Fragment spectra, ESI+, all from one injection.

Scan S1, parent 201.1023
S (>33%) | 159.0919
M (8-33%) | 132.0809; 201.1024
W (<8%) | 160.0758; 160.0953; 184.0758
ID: Composition C12H13N2O+; not identified further. Retention time: 140 s.
Annotated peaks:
m/z 201.1024 C12H13N2O+ precursor
m/z 160.0758 C10H10NO+
m/z 159.0919 C10H11N2+
m/z 132.0809 C9H10N+

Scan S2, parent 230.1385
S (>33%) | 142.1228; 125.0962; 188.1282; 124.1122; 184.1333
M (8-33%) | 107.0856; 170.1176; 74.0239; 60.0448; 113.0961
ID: Composition C11H20NO4+; not identified further. Likely class: Carboxylic acids and derivatives. May be an in-source fragment. Retention time: 141 s.
Annotated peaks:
m/z 188.1282 C9H18NO3+
m/z 184.1333 C10H18NO2+
m/z 170.1176 C9H16NO2+
m/z 142.1228 C8H16NO+
m/z 125.0962 C8H13O+
m/z 124.1122 C8H14N+
m/z 113.0961 C7H13O+
m/z 107.0856 C8H11+
m/z 74.0239 C2H4NO2+
m/z 60.0448 C2H6NO+

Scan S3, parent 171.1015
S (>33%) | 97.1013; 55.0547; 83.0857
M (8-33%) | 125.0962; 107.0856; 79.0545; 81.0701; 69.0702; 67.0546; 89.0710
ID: Level 2: Azelaic acid | C9H16O4 | [M+H-H2O]+ | O=C(O)CCCCCCCC(=O)O Shorthand FA 9:1;O2. Regioisomers cannot be ruled out by MS2. Retention time: 141 s.
Annotated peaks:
m/z 125.0962 C8H13O+
m/z 107.0856 C8H11+
m/z 97.1013 C7H13+
m/z 83.0857 C6H11+
m/z 81.0701 C6H9+
m/z 79.0545 C6H7+
m/z 69.0702 C5H9+
m/z 67.0546 C5H7+
m/z 55.0547 C4H7+

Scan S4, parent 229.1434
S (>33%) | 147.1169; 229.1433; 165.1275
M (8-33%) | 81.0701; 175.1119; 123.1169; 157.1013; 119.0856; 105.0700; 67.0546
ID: C12H20O4, seen as [M+H]+: FA 12:2;O2. Retention time: 143 s.
Annotated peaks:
m/z 229.1433 C12H21O4+ precursor
m/z 175.1119 C12H15O+
m/z 165.1275 C11H17O+
m/z 157.1013 C12H13+
m/z 147.1169 C11H15+
m/z 123.1169 C9H15+
m/z 119.0856 C9H11+
m/z 105.0700 C8H9+
m/z 81.0701 C6H9+
m/z 67.0546 C5H7+

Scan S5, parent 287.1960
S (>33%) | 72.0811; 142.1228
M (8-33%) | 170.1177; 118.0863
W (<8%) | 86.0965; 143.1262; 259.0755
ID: Likely formula C14H26N2O4 ([M+H]+, ion C14H27N2O4+). Retention time: 143 s.
Annotated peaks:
m/z 170.1177 C9H16NO2+
m/z 142.1228 C8H16NO+
m/z 118.0863 C5H12NO2+
m/z 72.0811 C4H10N+
Candidates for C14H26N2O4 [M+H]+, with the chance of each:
CC(C)C(=O)NC(C(=O)NC(C(=O)O)C(C)C)C(C)C (0.21)
CCCC(=O)NC(C(=O)NC(C(=O)O)C(C)C)C(C)C (in silico) (0.18)
something else (0.61)

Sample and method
Source given for the study: environmental samples
Mass spectrometer: Q Exactive
Preparation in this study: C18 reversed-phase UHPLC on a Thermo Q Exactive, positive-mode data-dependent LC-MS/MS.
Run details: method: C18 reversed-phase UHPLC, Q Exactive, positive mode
Data set: EMP 500 Metabolomics
Keywords: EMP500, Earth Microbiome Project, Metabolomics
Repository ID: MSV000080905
